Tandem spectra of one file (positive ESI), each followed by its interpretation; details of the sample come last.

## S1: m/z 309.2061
• 221.1174|1000 [C13H17O3+ (loss of C5H12O)]
• 85.0285|994 [C4H5O2+]
• 115.0390|904 [C5H7O3+]
• 175.1119|298 [C12H15O+]
• 253.1435|224 [C14H21O4+ (loss of C4H8)]
• 193.1225|159 [C12H17O2+]
• 87.0442|147 [C4H7O2+]
• 165.0546|119 [C9H9O3+]
• 309.2061|117 [precursor]
• 57.0704|113 [C4H9+]
• 161.0962|110 [C11H13O+]
• 203.1068|103
• 133.1013|89 [C10H13+]
• 83.0856|47 [C6H11+]
• 55.0183|43 [C3H3O+]
• 277.1804|40
• 179.1067|39
• 137.0600|33
ID: Ion formula C18H29O4+; adduct and structure open. Retention 5.2 min.

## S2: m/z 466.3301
• 294.3163|1000 [C20H40N+]
• 312.3262|446 [C20H42NO+]
• 313.9273|154
• 448.3181|113 [C23H47NO5P+ (loss of H2O)]
• 313.9655|102
• 155.0105|100 [C3H8O5P+]
• 466.3294|95 [precursor]
• 392.2921|93 [C20H43NO4P+ (loss of C3H6O2)]
• 328.3170|64
• 266.9865|60
• 83.0857|56 [C6H11+]
• 97.1015|56 [C7H13+]
• 50.9170|47
ID: Ion C23H49NO6P+, likely [M+H]+ of C23H48NO6P; structure open. Likely class: Glycerophospholipids. Retention 5.7 min.

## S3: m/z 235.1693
• 235.1694|1000 [precursor]
• 179.1067|245 [C11H15O2+ (loss of C4H8)]
• 57.0704|185 [C4H9+]
• 123.0442|18 [C7H7O2+]
ID: Ion formula C15H23O2+; adduct and structure open. Possibly formed in the source. Retention 5.2 min.

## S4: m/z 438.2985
• 266.2845|1000 [C18H36N+]
• 284.2948|438 [C18H38NO+]
• 420.2860|124 [C21H43NO5P+ (loss of H2O)]
• 438.2990|116 [precursor]
• 84.0808|97 [C5H10N+]
• 266.2576|85
• 63.9247|44
• 101.0462|43
• 58.0659|42 [C3H8N+]
• 124.1147|40
ID: Lipid LPE O-16:1 (C21H44NO6P, [M+H]+); chains and positions are not fixed. Retention 5.3 min.

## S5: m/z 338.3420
• 338.3420|1000 [precursor]
• 83.0857|625 [C6H11+]
• 97.1013|577 [C7H13+]
• 69.0703|573 [C5H9+]
• 81.0702|403 [C6H9+]
• 95.0856|388 [C7H11+]
• 57.0704|375 [C4H9+]
• 321.3159|372 [C22H41O+ (loss of NH3)]
• 111.1170|338 [C8H15+]
• 135.1170|337 [C10H15+]
• 303.3050|298 [C22H39+ (loss of H2O + NH3)]
• 109.1015|267 [C8H13+]
• 71.0859|263 [C5H11+]
• 121.1012|254 [C9H13+]
• 149.1329|232 [C11H17+]
• 55.0547|223 [C4H7+]
• 114.0917|210 [C6H12NO+]
• 123.1168|176 [C9H15+]
ID: Lipid FA 22:1 amide (C22H43NO, [M+H]+), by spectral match. Class: fatty acid amide. Retention 7.1 min.

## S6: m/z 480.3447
• 104.1071|1000 [C5H14NO+]
• 86.0966|479 [C5H12N+]
• 480.3440|336 [precursor]
• 184.0734|330 [C5H15NO4P+]
• 124.9998|279 [C2H6O4P+]
• 181.0259|192 [C5H10O5P+]
• 240.0992|115 [C8H19NO5P+]
• 60.0812|89 [C3H10N+]
ID: Ion formula C24H51NO6P+; adduct and structure open. Likely class: Glycerophospholipids. Retention 5.3 min.

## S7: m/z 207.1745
• 207.1743|1000 [precursor]
• 189.1637|981 [C14H21+ (loss of H2O)]
• 115.9642|856
• 133.1013|382 [C10H13+ (loss of C4H10O)]
• 109.1013|364 [C8H13+ (loss of C6H10O)]
• 119.0856|346 [C9H11+ (loss of C5H12O)]
• 95.0857|339 [C7H11+]
• 147.1171|280 [C11H15+ (loss of C3H8O)]
• 81.0701|273 [C6H9+]
• 107.0855|238 [C8H11+]
• 121.1011|202 [C9H13+ (loss of C5H10O)]
• 149.1322|201 [C11H17+ (loss of C3H6O)]
• 163.1481|177 [C12H19+ (loss of C2H4O)]
• 123.1168|173 [C9H15+ (loss of C5H8O)]
• 67.0546|173 [C5H7+]
• 93.0700|161 [C7H9+]
• 161.1324|161 [C12H17+ (loss of C2H6O)]
• 105.0699|129 [C8H9+]
ID: Ion formula C14H23O+; adduct and structure open. Retention 6.7 min.

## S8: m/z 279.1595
• 149.0235|1000 [C8H5O3+]
• 81.0700|185 [C6H9+]
• 95.0855|173 [C7H11+]
• 109.1011|129 [C8H13+]
• 80.9481|121
• 67.0546|116 [C5H7+]
• 57.0703|102
• 279.1580|98 [precursor]
• 121.1008|66 [C9H13+]
• 95.0492|61
• 147.1168|61
• 93.0702|56 [C7H9+]
• 155.9768|56
• 71.0860|54
• 137.1321|54 [C10H17+]
• 133.1011|53 [C10H13+]
• 123.1174|51 [C9H15+]
• 69.0702|50 [C5H9+]
ID: [M+H]+ of C16H22O4. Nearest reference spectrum Dibutyl phthalate, CCCCOC(=O)c1ccccc1C(=O)OCCCC; the fit is partial, so an isomer is as likely. Could also be O=C1CCC2(CC1)OOC1(O2)C2CC3CC(C2)CC1C3. Class: Benzene and substituted derivatives. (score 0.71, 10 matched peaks). Retention 5.5 min.

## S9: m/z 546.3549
• 184.0734|1000 [C5H15NO4P+]
• 104.1070|895 [C5H14NO+]
• 86.0966|239 [C5H12N+]
• 125.0000|90 [C2H6O4P+]
• 60.0812|63 [C3H10N+]
ID: lysophosphatidylcholine; LPC 20:3; C28H52NO7P; [M+H]+. Retention 5.2 min.

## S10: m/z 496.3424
• 104.1070|1000 [C5H14NO+]
• 184.0735|1000 [C5H15NO4P+]
• 86.0966|178 [C5H12N+]
• 227.2006|145 [C14H27O2+]
• 89.0600|95
• 228.2039|94
• 124.9996|84 [C2H6O4P+]
• 478.3294|78 [C24H49NO6P+ (loss of H2O)]
• 490.2105|70
• 87.0442|69 [C4H7O2+]
• 390.3516|66
• 461.8744|65
• 401.1717|63
• 59.0163|48
ID: LPC 16:0, C24H50NO7P, [M+H]+; lysophosphatidylcholine by its class-specific fragments. Retention 5.4 min.

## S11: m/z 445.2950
• 271.2058|1000 [C19H27O+]
• 253.1953|629 [C19H25+]
• 157.1015|191 [C12H13+]
• 121.1013|177 [C9H13+]
• 159.1171|163 [C12H15+]
• 147.1169|103 [C11H15+]
• 171.1167|96 [C13H15+]
• 99.0442|86 [C5H7O2+]
• 107.0856|80 [C8H11+]
• 272.2090|79
• 145.1013|79 [C11H13+]
• 109.1012|79 [C8H13+]
• 105.0338|71 [C7H5O+]
• 445.2953|55 [precursor]
• 133.1010|52 [C10H13+]
• 175.1121|50 [C12H15O+]
• 197.1324|48 [C15H17+]
• 163.0739|47
ID: Ion formula C27H41O5+; adduct and structure open. Likely class: Steroids and steroid derivatives. Retention 5.3 min.

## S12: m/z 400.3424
• 85.0285|1000 [C4H5O2+]
• 400.3434|296 [precursor]
• 271.1539|214
• 121.0646|134 [C8H9O+]
• 60.0812|126 [C3H10N+]
• 89.0597|123
• 57.0704|119 [C4H9+]
• 165.0911|113 [C10H13O2+]
• 297.2981|113
• 313.9775|96
• 313.9469|92
• 53.0221|49
ID: Ion formula C23H46NO4+; adduct and structure open. Likely class: Fatty Acyls. Retention 5.3 min.

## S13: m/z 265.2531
• 265.2528|1000 [precursor]
• 95.0855|589 [C7H11+]
• 69.0702|557 [C5H9+]
• 247.2424|543 [C18H31+ (loss of H2O)]
• 109.1013|537 [C8H13+]
• 83.0858|528 [C6H11+]
• 81.0701|504 [C6H9+]
• 135.1168|461 [C10H15+]
• 97.1013|432 [C7H13+]
• 121.1008|343 [C9H13+]
• 93.0701|287 [C7H9+]
• 149.1323|266 [C11H17+]
• 55.0547|256 [C4H7+]
• 107.0856|221 [C8H11+]
• 57.0704|216 [C4H9+]
• 111.1169|202 [C8H15+]
• 111.0805|173 [C7H11O+]
• 123.1167|169 [C9H15+]
ID: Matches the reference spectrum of FA 18:1: C18H34O2, ion [M+H-H2O]+. Compound class: fatty acid. Retention 5.5 min.

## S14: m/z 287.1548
• 180.0808|1000 [C13H10N+]
• 181.0886|653 [C13H11N+•]
• 287.1533|183 [precursor]
• 241.1669|35
ID: Ion C20H19N2+, likely [M+H]+ of C20H18N2; structure open. Retention 5.5 min.
Candidates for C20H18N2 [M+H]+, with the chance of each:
N-(benzhydrylideneamino)-N-methylaniline, CN(N=C(c1ccccc1)c1ccccc1)c1ccccc1 11%
N-(3-methylphenyl)-1H-acridin-10-amine, Cc1cccc(NN2C3=CC=CCC3=Cc3ccccc32)c1 4%
something else 85%

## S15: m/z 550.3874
• 184.0736|1000 [C5H15NO4P+]
• 104.1070|771 [C5H14NO+]
• 86.0966|268 [C5H12N+]
• 60.0812|126 [C3H10N+]
• 361.1452|77
• 261.8853|69
• 414.4331|64
• 271.6963|62
• 276.7950|62
• 53.9643|52
ID: Fragments are those of a lysophosphatidylcholine. Mass fits LPC 20:1, C28H56NO7P, as [M+H]+. Retention 5.8 min.

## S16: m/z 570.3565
• 184.0734|1000 [C5H15NO4P+]
• 104.1070|917 [C5H14NO+]
• 86.0966|215 [C5H12N+]
• 124.9998|117 [C2H6O4P+]
• 60.0812|64 [C3H10N+]
• 351.0437|47
• 283.2500|45
• 67.9805|43
ID: lysophosphatidylcholine; LPC 22:5; C30H52NO7P; [M+H]+. The chain is known only by its carbons and double bonds. Retention 5.1 min.

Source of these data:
Organism: Homo sapiens
Mass spectrometer: Q Exactive
Run details: material: plasma; clinical group: osteoarthritis
Dataset: 05122022 Osteoarthritis plasma
Accession: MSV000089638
